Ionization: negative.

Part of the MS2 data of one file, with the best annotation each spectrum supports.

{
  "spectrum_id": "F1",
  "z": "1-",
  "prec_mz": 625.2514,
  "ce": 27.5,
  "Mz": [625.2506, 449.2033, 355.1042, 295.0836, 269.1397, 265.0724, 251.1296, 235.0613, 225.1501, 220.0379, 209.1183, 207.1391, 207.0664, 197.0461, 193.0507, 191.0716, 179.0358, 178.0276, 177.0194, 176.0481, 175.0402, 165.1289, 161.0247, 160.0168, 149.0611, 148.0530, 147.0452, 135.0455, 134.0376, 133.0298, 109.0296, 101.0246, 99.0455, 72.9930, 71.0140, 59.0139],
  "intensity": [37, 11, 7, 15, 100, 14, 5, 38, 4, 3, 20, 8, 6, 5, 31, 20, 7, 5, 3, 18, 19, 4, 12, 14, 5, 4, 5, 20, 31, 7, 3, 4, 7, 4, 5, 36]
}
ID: C30H41O14-; most likely C30H42O14 as [M-H]-. No structure assigned. Estimated probability 0.98.
Annotated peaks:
- 59.0139 = C2H3O2-
- 71.0140 = C3H3O2-
- 99.0455 = C5H7O2-
- 133.0298 = C8H5O2-
- 134.0376 = C8H6O2-•
- 135.0455 = C8H7O2-
- 147.0452 = C9H7O2-
- 149.0611 = C9H9O2-
- 161.0247 = C9H5O3-
- 165.1289 = C11H17O-
- 175.0402 = C10H7O3-
- 176.0481 = C10H8O3-•
- 179.0358 = C9H7O4-
- 191.0716 = C11H11O3-
- 193.0507 = C10H9O4-
- 197.0461 = C9H9O5-
- 207.0664 = C11H11O4-
- 207.1391 = C13H19O2-
- 209.1183 = C12H17O3-
- 225.1501 = C13H21O3-
- 235.0613 = C12H11O5-
- 251.1296 = C14H19O4-
- 265.0724 = C13H13O6-
- 269.1397 = C14H21O5-
- 295.0836 = C14H15O7-
- 355.1042 = C16H19O9-
- 449.2033 = C20H33O11-
- 625.2506 = C30H41O14- (precursor)

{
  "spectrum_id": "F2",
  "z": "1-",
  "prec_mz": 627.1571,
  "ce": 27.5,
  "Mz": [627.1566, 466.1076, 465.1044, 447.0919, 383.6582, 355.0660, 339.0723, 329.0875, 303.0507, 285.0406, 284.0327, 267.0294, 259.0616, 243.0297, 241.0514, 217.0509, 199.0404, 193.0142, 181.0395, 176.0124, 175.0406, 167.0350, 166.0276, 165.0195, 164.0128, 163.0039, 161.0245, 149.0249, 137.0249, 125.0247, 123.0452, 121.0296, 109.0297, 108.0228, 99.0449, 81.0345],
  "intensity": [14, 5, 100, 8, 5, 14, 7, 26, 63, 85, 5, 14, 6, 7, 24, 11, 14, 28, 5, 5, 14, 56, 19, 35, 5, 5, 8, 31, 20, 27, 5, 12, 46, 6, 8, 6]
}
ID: C27H31O17-; most likely C27H32O17 as [M-H]-. No structure assigned. Estimated probability 0.99.
Annotated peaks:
- 81.0345 = C5H5O-
- 99.0449 = C5H7O2-
- 109.0297 = C6H5O2-
- 121.0296 = C7H5O2-
- 123.0452 = C7H7O2-
- 125.0247 = C6H5O3-
- 137.0249 = C7H5O3-
- 149.0249 = C8H5O3-
- 161.0245 = C9H5O3-
- 165.0195 = C8H5O4-
- 166.0276 = C8H6O4-•
- 167.0350 = C8H7O4-
- 175.0406 = C10H7O3-
- 193.0142 = C9H5O5-
- 199.0404 = C12H7O3-
- 217.0509 = C12H9O4-
- 241.0514 = C14H9O4-
- 243.0297 = C13H7O5-
- 259.0616 = C14H11O5-
- 285.0406 = C15H9O6-
- 303.0507 = C15H11O7-
- 329.0875 = C14H17O9-
- 339.0723 = C15H15O9-
- 465.1044 = C21H21O12-
- 627.1566 = C27H31O17- (precursor)

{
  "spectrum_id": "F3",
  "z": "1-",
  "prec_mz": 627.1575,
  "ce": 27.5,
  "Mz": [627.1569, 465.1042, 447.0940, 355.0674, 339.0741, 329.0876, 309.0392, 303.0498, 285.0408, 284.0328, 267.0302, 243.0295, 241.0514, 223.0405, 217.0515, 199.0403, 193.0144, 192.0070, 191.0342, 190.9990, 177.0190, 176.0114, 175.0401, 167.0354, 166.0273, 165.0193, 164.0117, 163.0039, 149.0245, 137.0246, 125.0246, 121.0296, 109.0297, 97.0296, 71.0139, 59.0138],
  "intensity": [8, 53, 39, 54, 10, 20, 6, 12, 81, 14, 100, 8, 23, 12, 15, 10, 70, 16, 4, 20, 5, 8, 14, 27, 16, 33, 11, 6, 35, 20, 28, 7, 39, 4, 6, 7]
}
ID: C27H31O17-; most likely C27H32O17 as [M-H]-. No structure assigned. Estimated probability 1.00.
Annotated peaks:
- 59.0138 = C2H3O2-
- 71.0139 = C3H3O2-
- 97.0296 = C5H5O2-
- 109.0297 = C6H5O2-
- 121.0296 = C7H5O2-
- 125.0246 = C6H5O3-
- 137.0246 = C7H5O3-
- 149.0245 = C8H5O3-
- 165.0193 = C8H5O4-
- 166.0273 = C8H6O4-•
- 167.0354 = C8H7O4-
- 175.0401 = C10H7O3-
- 177.0190 = C9H5O4-
- 193.0144 = C9H5O5-
- 199.0403 = C12H7O3-
- 217.0515 = C12H9O4-
- 241.0514 = C14H9O4-
- 243.0295 = C13H7O5-
- 284.0328 = C15H8O6-•
- 285.0408 = C15H9O6-
- 329.0876 = C14H17O9-
- 355.0674 = C15H15O10-
- 447.0940 = C21H19O11-
- 465.1042 = C21H21O12-
- 627.1569 = C27H31O17- (precursor)

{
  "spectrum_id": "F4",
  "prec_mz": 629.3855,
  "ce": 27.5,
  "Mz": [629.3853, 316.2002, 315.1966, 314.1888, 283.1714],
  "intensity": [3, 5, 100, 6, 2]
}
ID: Not annotated.

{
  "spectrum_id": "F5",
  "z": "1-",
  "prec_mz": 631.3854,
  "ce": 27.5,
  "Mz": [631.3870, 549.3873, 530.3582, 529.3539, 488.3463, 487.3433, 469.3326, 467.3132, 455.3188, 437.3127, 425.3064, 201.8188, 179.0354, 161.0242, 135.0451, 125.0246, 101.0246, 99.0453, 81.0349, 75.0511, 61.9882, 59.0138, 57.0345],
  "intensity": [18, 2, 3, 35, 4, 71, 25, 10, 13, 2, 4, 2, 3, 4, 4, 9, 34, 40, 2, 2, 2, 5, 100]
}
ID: Ion formula C36H55O9-; adduct and structure open. Estimated probability 1.00.
Annotated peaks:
- 57.0345 = C3H5O-
- 59.0138 = C2H3O2-
- 99.0453 = C5H7O2-
- 101.0246 = C4H5O3-
- 125.0246 = C6H5O3-
- 135.0451 = C8H7O2-
- 161.0242 = C9H5O3-
- 425.3064 = C28H41O3-
- 469.3326 = C30H45O4-
- 487.3433 = C30H47O5-
- 529.3539 = C32H49O6-
- 631.3870 = C36H55O9- (precursor)

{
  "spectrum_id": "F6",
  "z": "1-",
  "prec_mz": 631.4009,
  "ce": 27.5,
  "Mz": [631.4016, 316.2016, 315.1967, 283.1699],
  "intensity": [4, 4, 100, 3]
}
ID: Ion formula C40H55O6-; adduct and structure open. Class: Prenol lipids. Estimated probability 0.96.
Annotated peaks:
- 315.1967 = C20H27O3-
- 631.4016 = C40H55O6- (precursor)

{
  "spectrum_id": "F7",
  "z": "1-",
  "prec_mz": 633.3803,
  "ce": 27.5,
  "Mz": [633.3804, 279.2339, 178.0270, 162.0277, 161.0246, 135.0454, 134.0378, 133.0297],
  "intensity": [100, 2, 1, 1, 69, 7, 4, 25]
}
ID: C39H53O7-; most likely C39H54O7 as [M-H]-. No structure assigned. Class: Prenol lipids. Estimated probability 1.00.
Annotated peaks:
- 133.0297 = C8H5O2-
- 135.0454 = C8H7O2-
- 161.0246 = C9H5O3-
- 633.3804 = C39H53O7- (precursor)

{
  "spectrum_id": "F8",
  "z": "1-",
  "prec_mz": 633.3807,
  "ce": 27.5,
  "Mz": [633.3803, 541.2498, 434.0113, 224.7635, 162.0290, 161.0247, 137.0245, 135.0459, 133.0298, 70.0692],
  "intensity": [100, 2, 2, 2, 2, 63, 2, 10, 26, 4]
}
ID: C39H53O7-; most likely C39H54O7 as [M-H]-. No structure assigned. Estimated probability 0.99.
Annotated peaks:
- 133.0298 = C8H5O2-
- 135.0459 = C8H7O2-
- 161.0247 = C9H5O3-
- 633.3803 = C39H53O7- (precursor)

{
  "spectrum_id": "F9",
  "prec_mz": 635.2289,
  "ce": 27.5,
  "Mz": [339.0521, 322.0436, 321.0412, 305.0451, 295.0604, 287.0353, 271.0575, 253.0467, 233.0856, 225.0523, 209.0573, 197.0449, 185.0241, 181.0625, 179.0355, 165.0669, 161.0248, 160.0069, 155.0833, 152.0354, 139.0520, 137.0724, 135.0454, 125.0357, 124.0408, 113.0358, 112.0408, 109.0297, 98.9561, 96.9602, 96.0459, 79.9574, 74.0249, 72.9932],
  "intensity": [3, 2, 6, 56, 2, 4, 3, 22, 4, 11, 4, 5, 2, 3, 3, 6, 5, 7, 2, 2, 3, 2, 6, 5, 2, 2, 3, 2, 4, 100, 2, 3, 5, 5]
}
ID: Unassigned.

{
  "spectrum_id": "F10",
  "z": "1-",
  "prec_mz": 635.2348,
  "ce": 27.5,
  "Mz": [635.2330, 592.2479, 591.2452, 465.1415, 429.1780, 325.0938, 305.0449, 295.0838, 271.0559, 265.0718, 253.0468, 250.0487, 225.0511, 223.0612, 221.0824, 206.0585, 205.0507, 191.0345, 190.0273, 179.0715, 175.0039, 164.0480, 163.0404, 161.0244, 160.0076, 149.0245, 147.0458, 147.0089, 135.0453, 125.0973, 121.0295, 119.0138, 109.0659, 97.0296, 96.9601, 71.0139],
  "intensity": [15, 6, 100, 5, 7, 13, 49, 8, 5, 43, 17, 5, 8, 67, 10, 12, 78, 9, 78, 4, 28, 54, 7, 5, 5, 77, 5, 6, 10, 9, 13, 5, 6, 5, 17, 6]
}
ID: C31H39O14-; most likely C31H40O14 as [M-H]-. No structure assigned. Estimated probability 0.95.
Annotated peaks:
- 71.0139 = C3H3O2-
- 97.0296 = C5H5O2-
- 109.0659 = C7H9O-
- 121.0295 = C7H5O2-
- 125.0973 = C8H13O-
- 135.0453 = C8H7O2-
- 147.0458 = C9H7O2-
- 149.0245 = C8H5O3-
- 161.0244 = C9H5O3-
- 163.0404 = C9H7O3-
- 164.0480 = C9H8O3-•
- 179.0715 = C10H11O3-
- 190.0273 = C10H6O4-•
- 191.0345 = C10H7O4-
- 205.0507 = C11H9O4-
- 206.0585 = C11H10O4-•
- 221.0824 = C12H13O4-
- 223.0612 = C11H11O5-
- 265.0718 = C13H13O6-
- 325.0938 = C15H17O8-
- 429.1780 = C20H29O10-
- 465.1415 = C22H25O11-
- 591.2452 = C30H39O12-
- 635.2330 = C31H39O14- (precursor)

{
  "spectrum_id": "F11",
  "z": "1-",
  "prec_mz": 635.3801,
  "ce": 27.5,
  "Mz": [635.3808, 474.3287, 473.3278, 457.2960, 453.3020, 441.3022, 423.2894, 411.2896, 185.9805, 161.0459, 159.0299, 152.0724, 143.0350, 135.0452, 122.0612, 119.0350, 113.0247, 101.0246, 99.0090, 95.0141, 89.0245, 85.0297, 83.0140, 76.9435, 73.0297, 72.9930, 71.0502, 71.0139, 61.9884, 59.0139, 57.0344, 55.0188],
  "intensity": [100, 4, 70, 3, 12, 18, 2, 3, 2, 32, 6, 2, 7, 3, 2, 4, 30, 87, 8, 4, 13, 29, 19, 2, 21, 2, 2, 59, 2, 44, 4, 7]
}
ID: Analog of periplogenin glucoside (CC12CCC(OC3OC(CO)C(O)C(O)C3O)CC1(O)CCC1C2CCC2(C)C(C3=CC(=O)OC3)CCC12O); mass difference +84.0939, +C6H12. Ion C35H55O10-, neutral C35H56O10. Treat the relationship as a lead only.
Annotated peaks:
- 55.0188 = C3H3O-
- 57.0344 = C3H5O-
- 59.0139 = C2H3O2-
- 71.0139 = C3H3O2-
- 72.9930 = C2HO3-
- 73.0297 = C3H5O2-
- 83.0140 = C4H3O2-
- 85.0297 = C4H5O2-
- 89.0245 = C3H5O3-
- 95.0141 = C5H3O2-
- 99.0090 = C4H3O3-
- 101.0246 = C4H5O3-
- 113.0247 = C5H5O3-
- 119.0350 = C4H7O4-
- 143.0350 = C6H7O4-
- 159.0299 = C6H7O5-
- 161.0459 = C6H9O5-
- 473.3278 = C29H45O5-
- 635.3808 = C35H55O10- (precursor)

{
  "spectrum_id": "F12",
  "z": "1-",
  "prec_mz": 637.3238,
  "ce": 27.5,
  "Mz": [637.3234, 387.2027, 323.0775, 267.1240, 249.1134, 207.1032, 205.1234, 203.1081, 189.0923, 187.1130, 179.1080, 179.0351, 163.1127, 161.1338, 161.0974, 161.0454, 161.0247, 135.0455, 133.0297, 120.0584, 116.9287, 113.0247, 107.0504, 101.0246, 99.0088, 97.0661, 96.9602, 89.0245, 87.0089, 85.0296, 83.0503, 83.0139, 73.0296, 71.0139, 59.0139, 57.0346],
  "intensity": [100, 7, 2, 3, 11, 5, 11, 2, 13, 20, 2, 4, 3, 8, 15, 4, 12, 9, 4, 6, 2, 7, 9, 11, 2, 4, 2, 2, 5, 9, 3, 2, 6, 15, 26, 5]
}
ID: Ion formula C33H49O12-; adduct and structure open. Estimated probability 0.95.
Annotated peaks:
- 57.0346 = C3H5O-
- 59.0139 = C2H3O2-
- 71.0139 = C3H3O2-
- 73.0296 = C3H5O2-
- 83.0139 = C4H3O2-
- 83.0503 = C5H7O-
- 85.0296 = C4H5O2-
- 87.0089 = C3H3O3-
- 89.0245 = C3H5O3-
- 97.0661 = C6H9O-
- 99.0088 = C4H3O3-
- 101.0246 = C4H5O3-
- 107.0504 = C7H7O-
- 113.0247 = C5H5O3-
- 120.0584 = C8H8O-•
- 133.0297 = C8H5O2-
- 135.0455 = C8H7O2-
- 161.0247 = C9H5O3-
- 161.0454 = C6H9O5-
- 161.0974 = C11H13O-
- 161.1338 = C12H17-
- 163.1127 = C11H15O-
- 179.0351 = C9H7O4-
- 179.1080 = C11H15O2-
- 187.1130 = C13H15O-
- 189.0923 = C12H13O2-
- 203.1081 = C13H15O2-
- 205.1234 = C13H17O2-
- 207.1032 = C12H15O3-
- 249.1134 = C14H17O4-
- 267.1240 = C14H19O5-
- 323.0775 = C15H15O8-
- 387.2027 = C19H31O8-
- 637.3234 = C33H49O12- (precursor)

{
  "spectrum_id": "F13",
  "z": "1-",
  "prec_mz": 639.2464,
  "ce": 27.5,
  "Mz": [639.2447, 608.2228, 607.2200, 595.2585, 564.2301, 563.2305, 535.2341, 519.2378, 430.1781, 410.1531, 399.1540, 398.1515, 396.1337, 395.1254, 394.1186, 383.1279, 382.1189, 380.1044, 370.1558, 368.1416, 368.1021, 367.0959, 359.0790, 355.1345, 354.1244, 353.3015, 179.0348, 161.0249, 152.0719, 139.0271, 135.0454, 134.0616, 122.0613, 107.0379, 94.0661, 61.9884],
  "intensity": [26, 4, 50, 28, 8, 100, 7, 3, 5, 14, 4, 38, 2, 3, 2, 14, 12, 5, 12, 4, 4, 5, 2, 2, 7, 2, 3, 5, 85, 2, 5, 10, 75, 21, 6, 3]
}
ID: C35H35N4O8-; most likely C35H36N4O8 as [M-H]-. No structure assigned. Estimated probability 0.99.
Chance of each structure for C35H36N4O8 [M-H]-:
- C#CC1=C(C)C(=CC2=NC(=C3c4[nH]c(Cc5[nH]c(C=O)c(C)c5CCO)c(C)c4C(=O)C3C(=O)OC)C(CCC(=O)O)C2C)NC1=O (in silico), p=0.07
- C=CC1=C(C)C(=CC2=NC(=C3c4[nH]c(Cc5[nH]c(C=O)c(C=O)c5CC)c(C)c4C(=O)C3C(=O)OC)C(CCC(=O)O)C2C)NC1=O, p=0.06
- something else, p=0.87
Annotated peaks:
- 94.0661 = C6H8N-
- 107.0379 = C6H5NO-•
- 122.0613 = C7H8NO-
- 134.0616 = C8H8NO-
- 135.0454 = C8H7O2-
- 152.0719 = C8H10NO2-
- 161.0249 = C9H5O3-
- 354.1244 = C22H16N3O2-
- 368.1416 = C23H18N3O2-
- 370.1558 = C23H20N3O2-
- 380.1044 = C23H14N3O3-
- 383.1279 = C23H17N3O3-•
- 398.1515 = C24H20N3O3-
- 430.1781 = C25H24N3O4-
- 563.2305 = C33H31N4O5-
- 595.2585 = C34H35N4O6-
- 607.2200 = C34H31N4O7-
- 639.2447 = C35H35N4O8- (precursor)

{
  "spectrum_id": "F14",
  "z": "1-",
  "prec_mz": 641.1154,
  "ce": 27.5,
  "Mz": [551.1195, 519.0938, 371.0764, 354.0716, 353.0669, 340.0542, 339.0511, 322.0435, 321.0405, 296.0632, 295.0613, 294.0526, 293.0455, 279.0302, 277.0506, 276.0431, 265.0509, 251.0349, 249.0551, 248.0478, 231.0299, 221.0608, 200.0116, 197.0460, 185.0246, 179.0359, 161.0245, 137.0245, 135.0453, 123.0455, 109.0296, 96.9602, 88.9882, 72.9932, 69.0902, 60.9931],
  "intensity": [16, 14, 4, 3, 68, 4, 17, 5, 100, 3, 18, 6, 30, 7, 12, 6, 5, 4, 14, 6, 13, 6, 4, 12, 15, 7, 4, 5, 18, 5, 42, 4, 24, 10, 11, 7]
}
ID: C30H25O16-; most likely C30H26O16 as [M-H]-. No structure assigned. Estimated probability 0.82.
Annotated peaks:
- 60.9931 = CHO3-
- 72.9932 = C2HO3-
- 88.9882 = C2HO4-
- 109.0296 = C6H5O2-
- 123.0455 = C7H7O2-
- 135.0453 = C8H7O2-
- 137.0245 = C7H5O3-
- 161.0245 = C9H5O3-
- 179.0359 = C9H7O4-
- 197.0460 = C9H9O5-
- 221.0608 = C15H9O2-
- 231.0299 = C12H7O5-
- 249.0551 = C16H9O3-
- 265.0509 = C16H9O4-
- 277.0506 = C17H9O4-
- 293.0455 = C17H9O5-
- 295.0613 = C17H11O5-
- 339.0511 = C18H11O7-
- 353.0669 = C19H13O7-
- 519.0938 = C27H19O11-
- 551.1195 = C28H23O12-

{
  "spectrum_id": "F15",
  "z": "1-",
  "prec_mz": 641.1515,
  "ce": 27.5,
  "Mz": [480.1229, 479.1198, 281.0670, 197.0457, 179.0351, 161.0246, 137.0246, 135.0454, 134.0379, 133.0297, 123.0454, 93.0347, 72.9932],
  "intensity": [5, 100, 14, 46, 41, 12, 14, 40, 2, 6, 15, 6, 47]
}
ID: C31H29O15-; most likely C31H30O15 as [M-H]-. No structure assigned. Estimated probability 1.00.
Annotated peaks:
- 72.9932 = C2HO3-
- 93.0347 = C6H5O-
- 123.0454 = C7H7O2-
- 133.0297 = C8H5O2-
- 135.0454 = C8H7O2-
- 137.0246 = C7H5O3-
- 161.0246 = C9H5O3-
- 179.0351 = C9H7O4-
- 197.0457 = C9H9O5-
- 281.0670 = C13H13O7-
- 479.1198 = C22H23O12-

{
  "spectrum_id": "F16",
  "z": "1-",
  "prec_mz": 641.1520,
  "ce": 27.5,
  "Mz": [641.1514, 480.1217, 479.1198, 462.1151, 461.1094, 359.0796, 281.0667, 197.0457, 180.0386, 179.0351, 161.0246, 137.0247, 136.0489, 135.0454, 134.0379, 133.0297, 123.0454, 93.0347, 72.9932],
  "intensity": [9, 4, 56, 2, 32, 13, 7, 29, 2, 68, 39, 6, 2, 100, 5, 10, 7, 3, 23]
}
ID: Ion formula C31H29O15-; adduct and structure open. Estimated probability 1.00.
Annotated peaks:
- 72.9932 = C2HO3-
- 123.0454 = C7H7O2-
- 133.0297 = C8H5O2-
- 135.0454 = C8H7O2-
- 137.0247 = C7H5O3-
- 161.0246 = C9H5O3-
- 179.0351 = C9H7O4-
- 197.0457 = C9H9O5-
- 281.0667 = C13H13O7-
- 461.1094 = C22H21O11-
- 479.1198 = C22H23O12-
- 641.1514 = C31H29O15- (precursor)

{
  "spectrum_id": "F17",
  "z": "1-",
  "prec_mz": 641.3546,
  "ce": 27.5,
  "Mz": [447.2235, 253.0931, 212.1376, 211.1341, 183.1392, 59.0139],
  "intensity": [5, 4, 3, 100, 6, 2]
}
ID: Formula only (level 4): ion C33H53O12-; adduct uncertain.
Annotated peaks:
- 183.1392 = C11H19O2-
- 211.1341 = C12H19O3-
- 253.0931 = C9H17O8-
- 447.2235 = C21H35O10-

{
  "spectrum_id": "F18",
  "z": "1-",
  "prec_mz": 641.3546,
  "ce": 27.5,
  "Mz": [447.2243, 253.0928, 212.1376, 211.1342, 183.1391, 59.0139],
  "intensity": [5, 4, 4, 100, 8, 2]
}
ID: The ion is best explained as C33H53O12-.
Annotated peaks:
- 183.1391 = C11H19O2-
- 211.1342 = C12H19O3-
- 447.2243 = C21H35O10-
